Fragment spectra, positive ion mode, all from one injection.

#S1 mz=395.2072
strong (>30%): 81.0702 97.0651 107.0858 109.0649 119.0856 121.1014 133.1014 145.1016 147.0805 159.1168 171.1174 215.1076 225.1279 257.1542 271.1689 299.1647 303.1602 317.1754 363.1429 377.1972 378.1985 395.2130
No annotation. RT 486 s.

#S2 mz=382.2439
strong (>30%): 117.0548 [C5H9O3+]
medium (5-30%): 83.0858 [C6H11+] 87.0443 [C4H7O2+] 89.0599 [C4H9O2+] 111.0806 [C7H11O+] 133.0862 [C6H13O3+] 139.1120 [C9H15O+] 143.1069 [C8H15O2+] 155.1069 [C9H15O2+] 161.0814 [C7H13O4+] 183.1384 [C11H19O2+] 195.1231 [C8H19O5+] 219.1227 [C10H19O5+] 333.1698
weak (<5%): 121.1014 131.0703 333.2289 347.1860 365.1972 382.2472 [C17H36NO8+ (precursor)]
Likely formula C17H32O8 ([M+NH4]+, ion C17H36NO8+). (p = 0.93). RT 492 s.

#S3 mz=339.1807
strong (>30%): 275.1645 [C17H23O3+ (loss of CH2O2 + H2O)] 321.1704 [C18H25O5+ (loss of H2O)] 339.1794 [C18H27O6+ (precursor)]
medium (5-30%): 107.0857 [C8H11+] 119.0859 [C9H11+] 133.1018 [C10H13+] 145.1015 [C11H13+] 159.1171 [C12H15+] 173.0965 [C12H13O+] 175.1124 [C12H15O+] 187.1121 [C13H15O+] 205.1227 [C13H17O2+] 215.1076 229.1226 [C15H17O2+] 233.1177 [C14H17O3+] 243.1384 [C16H19O2+ (loss of C2H8O4)] 257.1541 [C17H21O2+ (loss of CH6O4)] 261.1115 [C15H17O4+ (loss of C3H10O2)] 261.1479 [C16H21O3+ (loss of C2H6O3)] 289.1437 [C17H21O4+ (loss of CH6O2)] 303.1596 [C18H23O4+ (loss of 2 H2O)] 307.1537 [C17H23O5+ (loss of CH4O)]
Likely formula C18H26O6 ([M+H]+, ion C18H27O6+). (p = 0.93). RT 441 s.

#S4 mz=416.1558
strong (>30%): 117.0547 [C5H9O3+] 163.0392 [C9H7O3+] 283.0814 [C13H15O7+] 309.0967 [C15H17O7+]
medium (5-30%): 135.0805 [C9H11O+] 149.0234 [C8H5O3+] 193.0499 [C10H9O4+] 207.0659 [C11H11O4+] 229.1229 [C15H17O2+] 243.1395 289.1069 [C16H17O5+] 289.1443 [C17H21O4+] 303.1223 [C17H19O5+] 303.1597 317.1390 321.1703 335.1493 339.1428 349.1659 367.1789 381.1940 384.1777
Likely formula C18H22O10 ([M+NH4]+, ion C18H26NO10+). (p = 0.92). RT 478 s.

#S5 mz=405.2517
strong (>30%): 214.1205 [C12H17NNaO+]
medium (5-30%): 107.0856 [C8H11+] 119.0858 [C9H11+] 267.1377 [C18H19O2+] 323.1652 327.1598 345.1688 369.1679 387.1802
weak (<5%): 93.0702 [C7H9+] 109.1017 [C8H13+] 135.0808 [C9H11O+] 145.1020 [C11H13+] 161.0595 [C10H9O2+] 163.0754 [C10H11O2+] 185.0961 [C13H13O+] 197.1342 209.1332 [C16H17+] 225.1285 [C16H17O+] 243.1396 373.1635 387.2226
Composition C24H34N2NaO2+; not identified further. (p = 0.91). RT 469 s.

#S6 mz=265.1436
strong (>30%): 119.0857 [C9H11+] 173.0964 [C12H13O+ (loss of C3H8O3)] 187.1119 [C13H15O+ (loss of C2H6O3)] 191.1071 [C12H15O2+ (loss of C3H6O2)] 205.1228 [C13H17O2+ (loss of C2H4O2)] 219.1380 [C14H19O2+ (loss of CH2O2)] 233.1177 [C14H17O3+ (loss of CH4O)] 247.1333 [C15H19O3+ (loss of H2O)] 265.1436 [C15H21O4+ (precursor)]
medium (5-30%): 107.0856 [C8H11+] 109.1015 [C8H13+] 121.1013 [C9H13+] 131.0855 [C10H11+] 133.1013 [C10H13+] 135.0808 [C9H11O+] 145.1017 [C11H13+] 149.0964 [C10H13O+] 151.0755 [C9H11O2+] 159.1170 [C12H15+] 181.0867 [C10H13O3+ (loss of C5H8O)] 205.0862 [C12H13O3+ (loss of C3H8O)] 229.1213
Composition C15H21O4+; not identified further. (p = 1.00). RT 462 s.

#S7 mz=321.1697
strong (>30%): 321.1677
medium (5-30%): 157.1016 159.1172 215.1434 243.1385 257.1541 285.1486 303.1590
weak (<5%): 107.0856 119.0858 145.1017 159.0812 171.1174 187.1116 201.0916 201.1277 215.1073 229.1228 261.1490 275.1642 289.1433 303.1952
Unknown. RT 447 s.

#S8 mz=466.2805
strong (>30%): 448.2702 [C25H38NO6+ (loss of H2O)] 466.2808 [C25H40NO7+ (precursor)]
medium (5-30%): 84.0446 [C4H6NO+] 102.0550 [C4H8NO2+] 124.0760 [C7H10NO+] 142.0865 [C7H12NO2+] 234.1493 [C14H20NO2+]
weak (<5%): 81.0702 119.0856 125.0598 222.1490 [C13H20NO2+]
Likely formula C25H39NO7 ([M+H]+, ion C25H40NO7+). (p = 0.71). RT 467 s.

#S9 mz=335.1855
strong (>30%): 157.1014 [C12H13+] 215.1074 [C14H15O2+] 257.1535 [C17H21O2+ (loss of C2H6O3)] 271.1698 [C18H23O2+ (loss of CH2O2 + H2O)] 299.1641 [C19H23O3+ (loss of 2 H2O)] 317.1388 317.1754 [C19H25O4+ (loss of H2O)] 335.1849 [C19H27O5+ (precursor)]
medium (5-30%): 93.0700 [C7H9+] 107.0855 [C8H11+] 109.0651 [C7H9O+] 119.0860 [C9H11+] 121.1013 [C9H13+] 145.1017 [C11H13+] 159.1172 [C12H15+] 161.0969 [C11H13O+] 171.1170 [C13H15+] 173.0968 [C12H13O+] 187.1122 [C13H15O+] 243.1391 [C16H19O2+ (loss of C3H8O3)] 285.1494 [C18H21O3+ (loss of CH6O2)] 289.1800 [C18H25O3+ (loss of CH2O2)]
Composition C19H27O5+; not identified further. (p = 1.00). RT 453 s.

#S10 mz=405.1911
strong (>30%): 405.1895 [C22H29O7+ (precursor)]
medium (5-30%): 95.0858 [C7H11+] 105.0701 [C8H9+] 107.0857 [C8H11+] 119.0857 [C9H11+] 133.1017 [C10H13+] 145.1017 [C11H13+] 151.0760 [C9H11O2+] 157.1022 [C12H13+] 159.1176 [C12H15+] 171.1163 [C13H15+] 173.0962 [C12H13O+] 187.1127 [C13H15O+] 189.0914 [C12H13O2+] 191.1058 203.1078 [C13H15O2+] 253.1236 [C17H17O2+] 281.1535 [C19H21O2+] 283.1348 373.1636 [C21H25O6+ (loss of CH4O)] 387.1807 [C22H27O6+ (loss of H2O)] 387.2181
Likely formula C22H28O7 ([M+H]+, ion C22H29O7+). (p = 0.83). RT 480 s.

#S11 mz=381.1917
strong (>30%): 95.0493 [C6H7O+] 95.0856 [C7H11+] 109.0652 [C7H9O+] 119.0859 [C9H11+] 145.1018 [C11H13+] 157.1019 [C12H13+] 159.1172 [C12H15+] 161.0965 [C11H13O+] 173.0968 [C12H13O+] 175.1119 [C12H15O+] 187.1125 [C13H15O+] 201.1279 [C14H17O+] 215.1075 [C14H15O2+] 243.1381 [C16H19O2+] 257.1544 [C17H21O2+] 285.1491 [C18H21O3+ (loss of C2H8O4)] 299.1639 [C19H23O3+ (loss of CH6O4)] 303.1587 [C18H23O4+ (loss of C2H6O3)] 317.1751 [C19H25O4+ (loss of CH2O2 + H2O)] 349.1253 363.1820 [C20H27O6+ (loss of H2O)] 364.1839
Likely formula C20H28O7 ([M+H]+, ion C20H29O7+). (p = 0.95). RT 450 s.

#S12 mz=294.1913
strong (>30%): 117.0548 [C5H9O3+] 143.1069 [C8H15O2+]
medium (5-30%): 83.0858 [C6H11+] 111.0806 [C7H11O+]
Best ion formula, uncertain: C13H28NO6+. (p = 0.84). RT 490 s.

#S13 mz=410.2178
strong (>30%): 99.0443 [C5H7O2+] 198.1500 [C11H20NO2+] 297.1491 [C19H21O3+] 315.1595 [C19H23O4+ (loss of C2H9NO3)] 329.1756 [C20H25O4+ (loss of CH7NO3)] 343.1548 [C20H23O5+ (loss of CH9NO2)] 347.1866 [C20H27O5+ (loss of CH5NO2)] 357.1696 [C21H25O5+ (loss of 2 H2O + NH3)] 357.2085 361.1656 [C20H25O6+ (loss of CH7NO)] 375.1814 [C21H27O6+ (loss of H2O + NH3)] 393.1530 393.1952
medium (5-30%): 119.0858 [C9H11+] 170.1546 [C10H20NO+] 196.1337 [C11H18NO2+] 255.1387 269.1537 [C18H21O2+] 287.1649 [C18H23O3+] 333.1706 [C19H25O5+ (loss of C2H7NO2)] 361.1275 375.1420
Composition C21H32NO7+; not identified further. (p = 1.00). RT 443 s.

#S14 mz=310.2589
strong (>30%): 101.0963 [C6H13O+] 103.0756 [C5H11O2+] 115.1119 [C7H15O+] 159.1383 [C9H19O2+] 293.2326 [C15H33O5+ (loss of NH3)]
medium (5-30%): 83.0858 [C6H11+] 87.0807 [C5H11O+] 101.0600 [C5H9O2+] 145.1225 [C8H17O2+] 161.1175 [C8H17O3+] 173.1540 217.1804 [C12H25O3+ (loss of C3H11NO2)]
weak (<5%): 117.0911 [C6H13O2+] 179.1283 275.1642 293.1751
Likely formula C15H32O5 ([M+NH4]+, ion C15H36NO5+). Class: Organooxygen compounds. (p = 0.96). RT 481 s.
Ranked candidates for C15H32O5 [M+NH4]+: 7% CCCCOCCCOCCCOCCOCCCO (in silico); 4% CCCCOCCCOCCCOCCOCCOC (in silico); 89% something else

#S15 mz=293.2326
strong (>30%): 101.0964 [C6H13O+] 103.0756 [C5H11O2+] 115.1120 [C7H15O+] 159.1383 [C9H19O2+]
medium (5-30%): 83.0858 [C6H11+] 87.0807 [C5H11O+] 95.0492 [C6H7O+] 105.0701 [C8H9+] 109.0650 [C7H9O+] 117.0910 [C6H13O2+] 119.0859 [C9H11+] 145.1016 [C11H13+] 159.0809 173.0964 173.1541 [C10H21O2+] 187.1125 233.1173 247.1696 257.1547 261.1116 261.1492 275.1646
Likely formula C15H32O5 ([M+H]+, ion C15H33O5+). (p = 0.94). RT 483 s.

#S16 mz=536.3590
strong (>30%): 110.0967 [C7H12N+] 536.3596 [C30H50NO7+ (precursor)]
medium (5-30%): 93.0700 [C7H9+] 448.3440 [C27H46NO4+ (loss of C3H4O3)] 518.3530
weak (<5%): 81.0703 [C6H9+] 105.0701 [C8H9+] 107.0859 [C8H11+] 109.0651 [C7H9O+] 119.0858 [C9H11+] 135.0806 [C9H11O+] 147.1174 [C11H15+] 149.0964 [C10H13O+] 161.0967 [C11H13O+] 171.1163 [C13H15+] 173.0960 [C12H13O+] 187.1126 [C13H15O+] 189.0909 [C12H13O2+] 430.3310 [C27H44NO3+] 483.2025 501.2120 519.2247
Composition C30H50NO7+; not identified further. (p = 0.99). RT 442 s.

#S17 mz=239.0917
strong (>30%): 105.0337 [C7H5O+] 117.0547 [C5H9O3+] 149.0600 [C9H9O2+ (loss of C3H6O3)]
Likely formula C12H14O5 ([M+H]+, ion C12H15O5+). Class: Benzene and substituted derivatives. (p = 0.99). RT 455 s.

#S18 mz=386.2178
strong (>30%): 206.1543 [C13H20NO+] 224.1649 [C13H22NO2+]
medium (5-30%): 164.1073 [C10H14NO+] 294.1703 [C16H24NO4+ (loss of C3H8O3)] 337.1640 [C18H25O6+ (loss of CH7NO)] 351.2170
weak (<5%): 103.0390 [C4H7O3+] 186.1490 245.1533 337.1277 345.1678 351.1785
Likely formula C19H31NO7 ([M+H]+, ion C19H32NO7+). (p = 0.93). RT 477 s.

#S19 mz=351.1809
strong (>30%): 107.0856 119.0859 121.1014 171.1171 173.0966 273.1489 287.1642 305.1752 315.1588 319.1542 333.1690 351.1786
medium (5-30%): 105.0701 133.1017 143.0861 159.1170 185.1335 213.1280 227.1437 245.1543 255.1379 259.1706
No annotation. RT 455 s.

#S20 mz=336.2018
strong (>30%): 99.0806 [C6H11O+] 117.0548 [C5H9O3+] 141.0912 [C8H13O2+] 179.0917 [C7H15O5+]
medium (5-30%): 81.0702 [C6H9+] 87.0443 [C4H7O2+] 109.0650 [C7H9O+] 153.0913 [C9H13O2+] 161.0814 [C7H13O4+] 283.1693 301.1802 319.1546 319.1910
weak (<5%): 119.0705 [C5H11O3+] 181.0863 [C10H13O3+] 265.1584 301.1439
Likely formula C15H26O7 ([M+NH4]+, ion C15H30NO7+). (p = 0.97). RT 458 s.

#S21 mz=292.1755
strong (>30%): 99.0806 [C6H11O+] 117.0548 [C5H9O3+] 135.0654 [C5H11O4+] 141.0912 [C8H13O2+]
medium (5-30%): 81.0702 [C6H9+] 103.0392 [C4H7O3+] 109.0650 [C7H9O+]
Composition C13H26NO6+; not identified further. (p = 0.98). RT 455 s.

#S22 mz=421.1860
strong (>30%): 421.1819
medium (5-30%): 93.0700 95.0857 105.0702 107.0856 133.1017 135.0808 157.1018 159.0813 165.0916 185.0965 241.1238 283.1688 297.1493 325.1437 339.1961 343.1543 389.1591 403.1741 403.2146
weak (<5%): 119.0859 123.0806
Not annotated. RT 450 s.

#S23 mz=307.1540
strong (>30%): 159.1174 [C12H15+] 229.1229 [C15H17O2+ (loss of C2H6O3)] 247.1328 [C15H19O3+ (loss of C2H4O2)] 289.1802 307.1534 [C17H23O5+ (precursor)]
medium (5-30%): 107.0861 [C8H11+] 119.0857 [C9H11+] 133.1016 [C10H13+] 149.0967 [C10H13O+] 151.0761 [C9H11O2+] 157.1020 [C12H13+] 173.0961 [C12H13O+] 187.1125 [C13H15O+] 201.1278 [C14H17O+] 215.1073 [C14H15O2+ (loss of C3H8O3)] 233.1170 [C14H17O3+ (loss of C3H6O2)] 243.1387 [C16H19O2+ (loss of CH2O2 + H2O)] 257.1177 [C16H17O3+ (loss of CH6O2)] 261.1492 [C16H21O3+ (loss of CH2O2)] 271.1678 275.1294 [C16H19O4+ (loss of CH4O)] 289.1438 [C17H21O4+ (loss of H2O)]
Composition C17H23O5+; not identified further. (p = 1.00). RT 449 s.

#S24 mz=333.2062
strong (>30%): 145.1016 [C11H13+] 283.1691 [C19H23O2+ (loss of CH6O2)] 287.1652 [C18H23O3+ (loss of C2H6O)] 301.1794 [C19H25O3+ (loss of CH4O)] 315.1596 315.1964 [C20H27O3+ (loss of H2O)] 333.2057 [C20H29O4+ (precursor)]
medium (5-30%): 131.0859 [C10H11+] 135.0811 [C9H11O+] 149.0964 [C10H13O+] 157.1020 [C12H13+] 159.1179 [C12H15+] 171.1167 [C13H15+] 173.0966 [C12H13O+] 197.1328 [C15H17+] 199.1488 [C15H19+] 213.1281 [C15H17O+] 241.1598 [C17H21O+ (loss of C3H8O3)] 255.1376 [C17H19O2+ (loss of C3H10O2)] 265.1589 [C19H21O+ (loss of CH8O3)] 269.1540 [C18H21O2+ (loss of C2H8O2)] 273.1844 [C18H25O2+ (loss of C2H4O2)]
Composition C20H29O4+; not identified further. (p = 1.00). RT 479 s.

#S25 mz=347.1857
strong (>30%): 329.1752 [C20H25O4+ (loss of H2O)] 347.1857 [C20H27O5+ (precursor)]
medium (5-30%): 93.0701 [C7H9+] 107.0858 [C8H11+] 109.0651 [C7H9O+] 133.1013 [C10H13+] 135.0808 [C9H11O+] 145.1015 [C11H13+] 149.0968 [C10H13O+] 157.1016 [C12H13+] 171.1173 [C13H15+] 185.1328 [C14H17+] 199.1125 [C14H15O+] 209.1335 [C16H17+] 227.1078 [C15H15O2+] 255.1387 [C17H19O2+ (loss of C3H8O3)] 269.1537 [C18H21O2+ (loss of C2H6O3)] 283.1699 [C19H23O2+ (loss of CH2O2 + H2O)] 301.1803 [C19H25O3+ (loss of CH2O2)] 311.1648 [C20H23O3+ (loss of 2 H2O)] 315.1255 329.1385
Composition C20H27O5+; not identified further. (p = 1.00). RT 451 s.

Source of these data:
Source given for the study: environmental samples
Mass spectrometer: Q Exactive
Study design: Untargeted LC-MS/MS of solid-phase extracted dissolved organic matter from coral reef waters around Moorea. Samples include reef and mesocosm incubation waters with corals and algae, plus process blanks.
Extract: solid-phase extraction (PPL)
Material: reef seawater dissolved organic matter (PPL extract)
Setting: coral reef, Moorea
Project: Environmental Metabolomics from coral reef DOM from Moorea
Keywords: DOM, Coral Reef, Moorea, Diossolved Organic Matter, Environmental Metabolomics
